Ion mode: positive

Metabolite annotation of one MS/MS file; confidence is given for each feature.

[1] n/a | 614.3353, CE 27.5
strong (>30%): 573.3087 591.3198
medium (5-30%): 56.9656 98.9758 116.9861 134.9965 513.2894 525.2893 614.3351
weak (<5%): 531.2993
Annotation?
Unknown.

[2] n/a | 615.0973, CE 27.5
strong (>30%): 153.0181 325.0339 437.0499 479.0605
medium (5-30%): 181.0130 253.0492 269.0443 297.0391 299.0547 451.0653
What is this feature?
C28H23O16+; most likely C28H22O16 as [M+H]+. No structure assigned. Confidence 0.89.
Assigned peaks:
479.0605 C24H15O11+ (loss of C4H8O5)
451.0653 C23H15O10+ (loss of C5H8O6)
437.0499 C22H13O10+ (loss of C6H10O6)
325.0339 C17H9O7+
299.0547 C16H11O6+
297.0391 C16H9O6+
269.0443 C15H9O5+
253.0492 C15H9O4+
181.0130 C8H5O5+
153.0181 C7H5O4+

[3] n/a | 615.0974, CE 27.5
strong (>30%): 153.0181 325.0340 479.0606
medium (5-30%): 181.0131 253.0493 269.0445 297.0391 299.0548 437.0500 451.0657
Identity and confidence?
C28H23O16+; most likely C28H22O16 as [M+H]+. No structure assigned. Confidence 0.89.
Assigned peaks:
479.0606 C24H15O11+ (loss of C4H8O5)
451.0657 C23H15O10+ (loss of C5H8O6)
437.0500 C22H13O10+ (loss of C6H10O6)
325.0340 C17H9O7+
299.0548 C16H11O6+
297.0391 C16H9O6+
269.0445 C15H9O5+
253.0493 C15H9O4+
181.0131 C8H5O5+
153.0181 C7H5O4+

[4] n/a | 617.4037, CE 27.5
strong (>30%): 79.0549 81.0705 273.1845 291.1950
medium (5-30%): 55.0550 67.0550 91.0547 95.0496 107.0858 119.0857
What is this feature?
Tentative composition C36H57O8+. Confidence 0.63.
Assigned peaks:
291.1950 C18H27O3+
273.1845 C18H25O2+
119.0857 C9H11+
107.0858 C8H11+
95.0496 C6H7O+
91.0547 C7H7+
81.0705 C6H9+
79.0549 C6H7+
67.0550 C5H7+
55.0550 C4H7+

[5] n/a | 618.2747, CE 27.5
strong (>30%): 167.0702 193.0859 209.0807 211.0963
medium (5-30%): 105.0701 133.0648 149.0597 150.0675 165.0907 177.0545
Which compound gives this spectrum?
C28H44NO14+; most likely C28H40O14 as [M+NH4]+. No structure assigned. Confidence 1.00.
Assigned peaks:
211.0963 C11H15O4+
209.0807 C11H13O4+
193.0859 C11H13O3+
177.0545 C10H9O3+
167.0702 C9H11O3+
165.0907 C10H13O2+
150.0675 C9H10O2+•
149.0597 C9H9O2+
133.0648 C9H9O+
105.0701 C8H9+

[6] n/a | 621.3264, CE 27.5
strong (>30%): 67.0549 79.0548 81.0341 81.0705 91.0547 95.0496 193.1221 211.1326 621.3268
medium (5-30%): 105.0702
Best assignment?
Tentative composition C33H49O11+. Confidence 0.77.
Assigned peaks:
621.3268 precursor
211.1326 C12H19O3+
193.1221 C12H17O2+
105.0702 C8H9+
95.0496 C6H7O+
91.0547 C7H7+
81.0705 C6H9+
81.0341 C5H5O+
79.0548 C6H7+
67.0549 C5H7+

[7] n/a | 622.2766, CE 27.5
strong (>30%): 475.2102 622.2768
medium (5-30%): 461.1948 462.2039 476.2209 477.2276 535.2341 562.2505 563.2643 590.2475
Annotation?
No confident match or formula.

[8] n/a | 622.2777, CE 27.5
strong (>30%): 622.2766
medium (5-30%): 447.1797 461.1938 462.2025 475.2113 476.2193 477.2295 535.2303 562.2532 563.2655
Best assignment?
Not annotated.

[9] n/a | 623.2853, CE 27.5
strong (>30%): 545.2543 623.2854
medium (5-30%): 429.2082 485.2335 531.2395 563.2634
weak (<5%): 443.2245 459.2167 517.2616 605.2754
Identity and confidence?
C36H39N4O6+; most likely C36H38N4O6 as [M+H]+. No structure assigned. Likely class: Tetrapyrroles and derivatives. Confidence 0.96.
Chance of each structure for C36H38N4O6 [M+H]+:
C=Cc1c(C)c2cc3nc(cc4nc(cc5[nH]c(cc1[nH]2)c(C)c5CCC(=O)O)C(CCC(=O)O)=C4C)C(C)=C3C(C)OC(C)=O: 10%
C=Cc1c(C)c2cc3nc(cc4nc(cc5[nH]c(cc1[nH]2)c(C)c5C(C)OC(C)=O)C(C)=C4CCC(=O)O)C(CCC(=O)O)=C3C: 5%
something else: 85%
Assigned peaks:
623.2854 precursor
605.2754 C36H37N4O5+ (loss of H2O)
545.2543 C34H33N4O3+ (loss of C2H6O3)
531.2395 C33H31N4O3+ (loss of C3H8O3)
429.2082 C29H25N4+ (loss of C7H14O6)

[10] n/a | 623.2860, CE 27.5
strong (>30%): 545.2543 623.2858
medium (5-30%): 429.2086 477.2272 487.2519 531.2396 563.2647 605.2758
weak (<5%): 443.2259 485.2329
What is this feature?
C36H39N4O6+; most likely C36H38N4O6 as [M+H]+. No structure assigned. Confidence 0.96.
Chance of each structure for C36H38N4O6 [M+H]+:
C=Cc1c(C)c2cc3nc(cc4nc(cc5[nH]c(cc1[nH]2)c(C)c5CCC(=O)O)C(CCC(=O)O)=C4C)C(C)=C3C(C)OC(C)=O: 10%
C=Cc1c(C)c2cc3nc(cc4nc(cc5[nH]c(cc1[nH]2)c(C)c5C(C)OC(C)=O)C(C)=C4CCC(=O)O)C(CCC(=O)O)=C3C: 5%
something else: 85%
Assigned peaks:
623.2858 precursor
605.2758 C36H37N4O5+ (loss of H2O)
563.2647 C34H35N4O4+ (loss of C2H4O2)
545.2543 C34H33N4O3+ (loss of C2H6O3)
531.2396 C33H31N4O3+ (loss of C3H8O3)
487.2519 C34H33NO2+•
429.2086 C29H25N4+ (loss of C7H14O6)

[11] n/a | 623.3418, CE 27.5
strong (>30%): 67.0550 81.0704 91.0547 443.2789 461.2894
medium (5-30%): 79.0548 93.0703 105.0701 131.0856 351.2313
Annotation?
Ion formula C33H51O11+; adduct and structure open. Confidence 0.97.
Assigned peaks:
461.2894 C27H41O6+ (loss of C6H10O5)
443.2789 C27H39O5+ (loss of C6H12O6)
351.2313 C24H31O2+
131.0856 C10H11+
105.0701 C8H9+
93.0703 C7H9+
91.0547 C7H7+
81.0704 C6H9+
79.0548 C6H7+
67.0550 C5H7+

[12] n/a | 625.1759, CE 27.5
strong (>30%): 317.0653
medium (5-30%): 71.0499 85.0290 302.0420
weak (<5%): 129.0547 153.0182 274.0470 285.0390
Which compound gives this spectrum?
Ion formula C28H33O16+; adduct and structure open. Likely class: Flavonoids. Confidence 1.00.
Assigned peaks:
317.0653 C16H13O7+
302.0420 C15H10O7+•
153.0182 C7H5O4+
85.0290 C4H5O2+
71.0499 C4H7O+
